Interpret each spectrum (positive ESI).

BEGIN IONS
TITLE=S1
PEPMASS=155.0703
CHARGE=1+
67.0546 53 C5H7+ (loss of C3H4O3)
72.9374 30
95.0492 999 C6H7O+ (loss of C2H4O2)
96.0525 37
97.0284 30
97.0648 21
105.0448 35
113.9637 51
123.0441 677 C7H7O2+ (loss of CH4O)
124.0473 26
131.9744 26
140.0469 198 C7H8O3+•
155.0704 96 C8H11O3+ precursor
END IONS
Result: The ion is C8H11O3+. May be an in-source fragment. (p = 1.00). RT = 2.7 min

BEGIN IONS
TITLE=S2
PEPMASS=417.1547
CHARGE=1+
117.0700 23
145.0650 49 C10H9O+
167.0705 999 C9H11O3+
168.0738 42
173.0599 216 C11H9O2+
181.0497 197 C9H9O4+
205.0862 53 C12H13O3+
233.0811 84 C13H13O4+
235.0966 42 C13H15O4+
387.1444 83 C21H23O7+ (loss of CH2O)
417.1548 150 C22H25O8+ precursor
END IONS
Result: The ion is C22H25O8+. Class: Furanoid lignans. (p = 0.99). RT = 2.8 min.
Ranked candidates for C22H26O9 [M+H-H2O]+: Ciwujiatone, COc1cc(C(=O)C2COC(c3cc(OC)c(O)c(OC)c3)C2CO)cc(OC)c1O 0.21 | none of these 0.79

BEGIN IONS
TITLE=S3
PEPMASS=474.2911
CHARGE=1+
59.0496 36
70.0656 124
72.0812 37
84.0810 66
86.0966 59
87.0442 403 C4H7O2+
89.0599 731 C4H9O2+
103.0391 999 C4H7O3+
104.1075 36
107.0857 47 C8H11+
125.0954 34
131.0704 120 C6H11O3+
133.0860 588 C6H13O3+
137.1442 38
147.0654 179 C6H11O4+
165.0910 37
175.0975 65 C8H15O4+
177.1125 164 C8H17O4+
181.0495 66 C9H9O4+
187.1088 34
191.0913 33
207.1215 35
220.8340 38
235.1185 52 C10H19O6+
429.2337 127 C18H37O11+ (loss of C2H7N)
474.2962 41 C20H44NO11+ precursor
END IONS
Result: Likely formula C20H40O11 ([M+NH4]+, ion C20H44NO11+). (p = 0.96). RT = 2.6 min.
Ranked candidates for C20H40O11 [M+NH4]+: CCOC(=O)COCCOCCOCCOCCOCCOCCOCCOCCO (in silico) 0.19 | none of these 0.81

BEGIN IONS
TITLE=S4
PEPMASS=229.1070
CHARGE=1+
67.0547 92 C5H7+
69.0339 70 C4H5O+
70.0655 79
71.0495 28
72.0811 47
79.0545 43 C6H7+
81.0702 70 C6H9+
91.0545 28
95.0854 93 C7H11+
99.0442 130 C5H7O2+
105.0701 67 C8H9+
109.1013 66 C8H13+
119.0857 132 C9H11+
123.0807 95 C8H11O+
127.0754 56 C7H11O2+
129.0698 45 C10H9+
137.0960 84 C9H13O+ (loss of C2H4O4)
141.0911 158 C8H13O2+ (loss of C3H4O3)
145.1015 61
147.0808 92 C10H11O+ (loss of CH6O4)
151.0755 73 C9H11O2+ (loss of C2H6O3)
155.1071 45 C9H15O2+ (loss of C2H2O3)
159.0807 57
159.1171 43
165.0915 148 C10H13O2+ (loss of CH2O2 + H2O)
169.0864 999 C9H13O3+ (loss of C2H4O2)
169.1010 128
175.0760 60 C11H11O2+ (loss of 3 H2O)
183.1018 328 C10H15O3+ (loss of CH2O2)
183.1170 95
187.1118 160
193.0862 133 C11H13O3+ (loss of 2 H2O)
201.1273 71
211.0951 101
211.1128 76
229.1039 123
END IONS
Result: Likely formula C11H16O5 ([M+H]+, ion C11H17O5+). (p = 0.91). RT = 2.6 min

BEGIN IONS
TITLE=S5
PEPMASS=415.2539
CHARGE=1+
87.0443 60 C4H7O2+
89.0598 999 C4H9O2+
90.0631 23
123.1169 47
133.0861 465 C6H13O3+
159.0653 33
177.1124 84 C8H17O4+
216.1234 117
END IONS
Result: Formula C18H38O10, ion [M+H]+. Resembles Nonaethylene glycol (OCCOCCOCCOCCOCCOCCOCCOCCOCCO) but not peak for peak; possibly an isomer. Class: Organic oxygen compounds / Organooxygen compounds. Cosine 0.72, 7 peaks. RT = 2.6 min

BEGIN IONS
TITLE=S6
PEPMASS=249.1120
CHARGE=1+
91.0542 19 C7H7+
128.0620 36 C10H8+•
129.0699 105 C10H9+
131.0856 164 C10H11+
133.0648 25 C9H9O+
133.1012 20 C10H13+
141.0699 33 C11H9+
143.0856 42 C11H11+
144.0570 36 C10H8O+•
145.0649 38 C10H9O+
146.0728 17
153.0699 22 C12H9+ (loss of C2H8O4)
157.0650 76 C11H9O+ (loss of C3H8O3)
159.0806 321 C11H11O+ (loss of C3H6O3)
161.0962 97 C11H13O+ (loss of C3H4O3)
169.0764 19
170.0726 45 C12H10O+•
171.0804 72 C12H11O+ (loss of C2H6O3)
172.0520 19
173.0598 31 C11H9O2+ (loss of C3H8O2)
174.0677 16
175.0756 23 C11H11O2+ (loss of C3H6O2)
187.0755 232 C12H11O2+ (loss of C2H6O2)
188.0805 18
189.0910 120 C12H13O2+ (loss of C2H4O2)
198.0676 20
199.0752 36 C13H11O2+ (loss of CH6O2)
203.0703 28 C12H11O3+ (loss of C2H6O)
204.0783 137 C12H12O3+•
205.0854 23 C12H13O3+ (loss of C2H4O)
216.0784 44 C13H12O3+•
218.0940 15
219.1017 23 C13H15O3+ (loss of CH2O)
221.1173 42 C13H17O3+ (loss of CO)
231.1017 91 C14H15O3+ (loss of H2O)
249.1122 999 C14H17O4+ precursor
END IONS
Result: The ion is C14H17O4+. (p = 1.00). RT = 2.8 min

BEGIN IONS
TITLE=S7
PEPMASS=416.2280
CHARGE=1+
58.0656 38
70.0655 37
81.0701 121 C6H9+
84.0809 99 C5H10N+
89.0598 209 C4H9O2+
95.0855 26
99.0442 187 C5H7O2+
102.0915 77 C5H12NO+
115.0392 77 C5H7O3+
123.1169 370 C9H15+
133.0860 106 C6H13O3+
145.0497 259 C6H9O4+
159.0652 106 C7H11O4+
162.0764 39
167.0700 57 C9H11O3+
202.1076 999 C9H16NO4+
203.1111 44
216.1234 380 C10H18NO4+
228.1233 47 C11H18NO4+
416.2292 382 C20H34NO8+ precursor
END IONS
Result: Likely formula C20H33NO8 ([M+H]+, ion C20H34NO8+). (p = 0.95). RT = 2.6 min

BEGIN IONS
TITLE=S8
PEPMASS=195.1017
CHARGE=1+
56.9653 59
58.0657 92
67.0546 100 C5H7+
69.0338 81 C4H5O+
69.0702 68 C5H9+
79.0544 128 C6H7+
81.0701 98 C6H9+
85.0287 76 C4H5O2+
87.0442 61 C4H7O2+
91.0544 77 C7H7+
93.0700 140 C7H9+
95.0493 75 C6H7O+
95.0854 70 C7H11+
99.0441 61 C5H7O2+ (loss of C6H8O)
105.0700 98 C8H9+ (loss of C3H6O3)
107.0492 353 C7H7O+ (loss of C4H8O2)
107.0857 268 C8H11+ (loss of C3H4O3)
109.0650 119 C7H9O+ (loss of C4H6O2)
119.0855 79 C9H11+ (loss of C2H4O3)
121.0651 61 C8H9O+ (loss of C3H6O2)
121.1013 165 C9H13+ (loss of C2H2O3)
123.0806 69 C8H11O+ (loss of C3H4O2)
131.0857 238 C10H11+ (loss of CH2O2 + H2O)
135.0442 336 C8H7O2+ (loss of C3H8O)
135.0805 439 C9H11O+ (loss of C2H4O2)
135.1169 152
137.0962 155 C9H13O+ (loss of C2H2O2)
149.0964 386 C10H13O+ (loss of CH2O2)
153.0914 76 C9H13O2+ (loss of C2H2O)
159.1169 59
163.0757 174 C10H11O2+ (loss of CH4O)
167.0706 157 C9H11O3+ (loss of C2H4)
167.1069 174 C10H15O2+ (loss of CO)
177.0910 171 C11H13O2+ (loss of H2O)
177.1278 113
195.1021 999 C11H15O3+ precursor
END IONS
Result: The ion is C11H15O3+. (p = 1.00). RT = 2.7 min

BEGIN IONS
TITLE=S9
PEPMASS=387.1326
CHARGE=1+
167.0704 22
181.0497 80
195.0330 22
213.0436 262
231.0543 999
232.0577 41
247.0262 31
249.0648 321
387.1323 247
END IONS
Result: Unknown. RT = 2.7 min

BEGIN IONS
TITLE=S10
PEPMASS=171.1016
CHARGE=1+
55.0548 66 C4H7+
56.9653 43
67.0546 32
69.0339 58 C4H5O+
69.0704 24
71.0495 388 C4H7O+
72.0448 28
73.0651 30
79.0545 35
81.0701 125 C6H9+ (loss of C3H6O3)
83.0494 47 C5H7O+ (loss of C4H8O2)
83.0858 63 C6H11+ (loss of C3H4O3)
85.0650 107 C5H9O+ (loss of C4H6O2)
86.0966 56
89.0711 35
93.0700 21
97.1013 160 C7H13+ (loss of C2H2O3)
107.0856 487 C8H11+ (loss of CH2O2 + H2O)
109.1014 38
111.0442 98 C6H7O2+ (loss of C3H8O)
125.0962 623 C8H13O+ (loss of CH2O2)
126.0997 22
139.0391 33
143.0854 40
143.1069 999 C8H15O2+ (loss of CO)
144.1103 35
153.0913 255 C9H13O2+ (loss of H2O)
154.1231 21
155.0342 40
156.0936 60
171.1017 102 C9H15O3+ precursor
END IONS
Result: The ion is C9H15O3+. (p = 1.00). RT = 2.7 min

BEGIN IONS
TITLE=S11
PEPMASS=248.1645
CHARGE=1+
81.0702 139 C6H9+
95.0492 114 C6H7O+
97.0649 120 C6H9O+
99.0442 156 C5H7O2+
105.0702 138 C8H9+
107.0855 117 C8H11+
109.0648 170 C7H9O+
119.0857 136 C9H11+
121.0648 154 C8H9O+
123.0801 112 C8H11O+
125.0600 232 C7H9O2+
131.0858 201 C10H11+
135.0809 134 C9H11O+
137.0600 122 C8H9O2+
143.0856 119 C11H11+
145.1015 247 C11H13+
147.0806 120 C10H11O+
157.1019 128 C12H13+ (loss of C3H9NO2)
159.0806 119 C11H11O+ (loss of C4H11NO)
161.0963 316 C11H13O+ (loss of C4H9NO)
163.1122 121 C11H15O+ (loss of C4H7NO)
171.1165 166 C13H15+ (loss of C2H7NO2)
173.0963 172 C12H13O+ (loss of C3H9NO)
187.1117 152 C13H15O+ (loss of C2H7NO)
189.0913 804 C12H13O2+ (loss of C3H9N)
189.1276 205 C13H17O+ (loss of C2H5NO)
190.0948 149
191.1067 235 C12H15O2+ (loss of C3H7N)
203.1059 113
205.1228 128 C13H17O2+ (loss of C2H5N)
229.1214 104
230.1540 387 C15H20NO+ (loss of H2O)
231.0537 280
231.1006 108
231.1377 169 C15H19O2+ (loss of NH3)
248.1639 999 C15H22NO2+ precursor
END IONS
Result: The ion is C15H22NO2+. (p = 1.00). RT = 2.7 min

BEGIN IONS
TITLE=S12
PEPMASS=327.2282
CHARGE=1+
70.0655 50 C4H8N+
89.0596 32
95.0493 18
97.0651 16
99.0442 23
99.0806 19
107.0855 20
123.0438 18
123.0807 19
125.0963 18
147.0439 18
159.0773 24
163.0394 23
170.1171 34 C9H16NO2+
175.0391 90 C10H7O3+
191.1547 105 C12H19N2+
219.1495 46
237.1601 290 C13H21N2O2+ (loss of C4H10O2)
238.1649 16
273.1956 25 C17H25N2O+ (loss of 3 H2O)
291.2068 328 C17H27N2O2+ (loss of 2 H2O)
292.2099 28
308.1548 15
309.1315 18
309.1629 18
309.1744 22
309.2170 610 C17H29N2O3+ (loss of H2O)
310.2220 51
327.2284 999 C17H31N2O4+ precursor
END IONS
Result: Best ion formula, uncertain: C17H31N2O4+. (p = 0.70). RT = 2.8 min

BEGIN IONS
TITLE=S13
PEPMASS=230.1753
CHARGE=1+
55.0548 20
69.0703 38
72.0811 58 C4H10N+
83.0858 39
117.0385 43
142.0647 26
151.0699 77
166.1592 87 C11H20N+ (loss of CH2O2 + H2O)
171.1170 32
175.0968 24
184.1698 999 C11H22NO+ (loss of CH2O2)
185.1733 63
213.0437 102
230.1754 68 C12H24NO3+ precursor
END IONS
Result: Likely formula C12H23NO3 ([M+H]+, ion C12H24NO3+). Class: Carboxylic acids and derivatives. (p = 0.92). RT = 2.7 min

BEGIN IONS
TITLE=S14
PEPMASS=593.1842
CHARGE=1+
70.0654 34
79.0544 26 C6H7+
81.0339 43 C5H5O+
83.0493 55 C5H7O+
84.0814 21
93.0701 24 C7H9+
95.0492 30 C6H7O+
166.0525 23
189.0525 365 C9H10NaO3+
202.2426 23
235.0601 27 C12H11O5+
237.1008 24
250.0818 286 C11H15NaO5+•
251.0898 178 C11H16NaO5+
278.8069 27
365.0837 34 C15H18NaO9+
420.7664 25
431.1867 31
593.1831 999 C26H34NaO14+ precursor
END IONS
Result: Likely formula C26H34O14 ([M+Na]+, ion C26H34NaO14+). (p = 0.96). RT = 2.7 min.
Ranked candidates for C26H34O14 [M+Na]+: COc1cc(C(=O)OCC2OC(Oc3c(OC)cc(CC(O)CO)cc3OC)C(O)C(O)C2O)cc(OC)c1O (in silico) 0.16 | none of these 0.84

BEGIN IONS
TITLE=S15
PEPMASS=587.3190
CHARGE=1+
70.0655 379 C4H8N+
72.0811 34
84.0448 114 C4H6NO+
86.0966 29
101.0712 253 C4H9N2O+
110.0720 24
116.0707 309 C5H10NO2+
120.0808 189 C8H10N+
181.0974 32
208.1086 35
209.0929 28
213.1237 999 C10H17N2O3+
214.1266 35
219.1496 131 C13H19N2O+
247.1441 69 C14H19N2O2+
375.2050 63
END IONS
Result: Likely formula C29H42N6O7 ([M+H]+, ion C29H43N6O7+). Class: Polypeptides. (p = 0.99). RT = 2.6 min.
Ranked candidates for C29H42N6O7 [M+H]+: CC(C)C(NC(=O)C(N)Cc1ccccc1)C(=O)NC(CCC(N)=O)C(=O)N1CCCC1C(=O)N1CCCC1C(=O)O (in silico) 0.15 | none of these 0.85

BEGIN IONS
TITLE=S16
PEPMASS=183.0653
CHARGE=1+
67.0546 33 C5H7+
95.0492 877 C6H7O+ (loss of C3H4O3)
96.0525 32
105.0448 26
123.0441 999 C7H7O2+ (loss of C2H4O2)
124.0474 41
140.0468 287 C7H8O3+•
155.0704 277 C8H11O3+ (loss of CO)
183.0655 59 C9H11O4+ precursor
END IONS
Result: Putatively Syringaldehyde (C9H10O4, [M+H]+): COc1cc(C=O)cc(OC)c1O. Compound class: Benzenoids / Phenols. RT = 2.6 min

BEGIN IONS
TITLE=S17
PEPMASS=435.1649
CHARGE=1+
70.0655 97
72.0810 26
81.0339 24
84.0814 32
86.0968 30
95.0492 30
107.0494 126 C7H7O+
109.0649 29
120.0806 36
125.0598 47 C7H9O2+
127.0390 49 C6H7O3+
151.0758 29
159.0803 28
161.0592 43 C10H9O2+
167.0705 492 C9H11O3+
171.0658 27
175.0755 32
181.0498 999 C9H9O4+
182.0533 38
187.0759 107 C12H11O2+
189.0539 33
189.0908 36
201.0549 95 C12H9O3+
205.0861 32
207.1016 30
218.0569 47
219.1015 48 C13H15O3+
221.0800 38
233.0811 936 C13H13O4+
234.0847 40
263.0924 112 C14H15O5+
271.9271 24
272.8222 25
387.1429 23
399.1428 25
417.1533 198 C22H25O8+ (loss of H2O)
END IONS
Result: Likely formula C22H26O9 ([M+H]+, ion C22H27O9+). Class: Furanoid lignans. (p = 0.95). RT = 2.8 min.
Ranked candidates for C22H26O9 [M+H]+: Ciwujiatone, COc1cc(C(=O)C2COC(c3cc(OC)c(O)c(OC)c3)C2CO)cc(OC)c1O 0.45 | COc1cc(C2OCC3C2COC3(O)c2cc(OC)c(O)c(OC)c2)cc(OC)c1O (in silico) 0.03 | none of these 0.52

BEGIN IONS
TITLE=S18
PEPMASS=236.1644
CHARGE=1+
69.0337 18
71.0494 19
81.0699 22 C6H9+
83.0493 28 C5H7O+
87.0443 203 C4H7O2+
93.0699 28 C7H9+
95.0492 33 C6H7O+
97.0648 22 C6H9O+
99.0442 48 C5H7O2+
105.0699 24 C8H9+
107.0855 23 C8H11+
109.0648 44 C7H9O+
121.0649 33 C8H9O+
121.1013 19
123.0439 23 C7H7O2+
123.0804 21 C8H11O+
125.0599 26 C7H9O2+
135.0805 29 C9H11O+
137.0964 37 C9H13O+ (loss of C5H9NO)
145.1016 26 C11H13+ (loss of C3H9NO2)
147.0804 21 C10H11O+ (loss of C4H11NO)
147.1167 19
149.0964 66 C10H13O+ (loss of C4H9NO)
150.1280 519 C10H16N+ (loss of C4H6O2)
151.0755 19
151.1312 21
159.0806 23 C11H11O+ (loss of C3H11NO)
161.0961 21 C11H13O+ (loss of C3H9NO)
175.1122 39 C12H15O+ (loss of C2H7NO)
177.0913 69 C11H13O2+ (loss of C3H9N)
191.1069 35 C12H15O2+ (loss of C2H7N)
195.1015 27
217.1216 20
219.1016 42
219.1380 24 C14H19O2+ (loss of NH3)
236.1648 999 C14H22NO2+ precursor
END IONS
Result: The ion is C14H22NO2+. (p = 0.99). RT = 2.7 min

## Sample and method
Sample origin: Homo sapiens
Acquired on: Q Exactive
Study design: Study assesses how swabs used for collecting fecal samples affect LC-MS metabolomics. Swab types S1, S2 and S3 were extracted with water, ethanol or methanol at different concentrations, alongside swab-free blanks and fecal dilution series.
Material: feces
Swab type: S3
Extract: 100% water
Method: C18 RP-UHPLC Q Exactive positive
Title: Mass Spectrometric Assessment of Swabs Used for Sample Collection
